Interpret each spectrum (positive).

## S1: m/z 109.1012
MAJOR, > 50 % | 67.055 [C5H7+]; 109.101 [precursor]
MODERATE, 10–50 % | 87.004; 81.070 [C6H9+]
MINOR, ≤ 10 % | 55.055 [C4H7+]; 79.054 [C6H7+]; 77.999; 107.086; 69.070; 68.058; 65.039; 86.006
Interpretation: Composition C8H13+; not identified further. Confidence 1.00. RT 6.3 min.

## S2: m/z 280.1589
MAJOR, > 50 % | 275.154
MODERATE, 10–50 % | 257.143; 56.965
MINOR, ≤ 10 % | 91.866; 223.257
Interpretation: No annotation. RT 6.4 min.

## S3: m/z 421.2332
MAJOR, > 50 % | 421.233 [precursor]
MODERATE, 10–50 % | 146.982 [C2H5NaO4P+]; 321.144 [C12H27NaO6P+]; 221.055 [C6H15NaO5P+]
MINOR, ≤ 10 % | 203.044 [C6H13NaO4P+]; 392.219; 206.031; 224.784
Interpretation: Likely formula C18H39O7P ([M+Na]+, ion C18H39NaO7P+). Confidence 1.00. RT 6.6 min.
Ranked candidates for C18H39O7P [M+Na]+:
Tri(butoxyethyl)phosphate, CCCCOCCOP(=O)(OCCOCCCC)OCCOCCCC: 17%
something else: 83%

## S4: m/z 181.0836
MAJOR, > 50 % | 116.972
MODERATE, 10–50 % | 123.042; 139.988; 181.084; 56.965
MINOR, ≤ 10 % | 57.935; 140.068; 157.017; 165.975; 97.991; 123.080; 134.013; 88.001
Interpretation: No annotation. RT 6.9 min.

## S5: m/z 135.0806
MAJOR, > 50 % | 107.049 [C7H7O+]
MODERATE, 10–50 % | 95.049 [C6H7O+]; 135.081 [precursor]; 107.085 [C8H11+]
MINOR, ≤ 10 % | 79.054 [C6H7+]; 91.867; 91.054 [C7H7+]; 53.039 [C4H5+]; 105.045; 96.889
Interpretation: Composition C9H11O+; not identified further. Likely class: Phenol ethers. Confidence 1.00. RT 7.4 min.

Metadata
Organism or sample type: Pseudomonas psychrophila
Acquired on: Q Exactive
Study design: Extracts of Pseudomonas psychrophila isolates from cheese were profiled by untargeted LC-MS/MS. Some cultures were grown with added iron (3 mM Fe), alongside blanks and standard mixes.
Preparation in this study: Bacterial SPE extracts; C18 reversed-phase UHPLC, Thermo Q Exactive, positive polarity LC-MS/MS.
Sample: method: C18 RP, positive, Q Exactive
Study: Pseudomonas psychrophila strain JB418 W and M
Keywords: bacteria, cheese culture
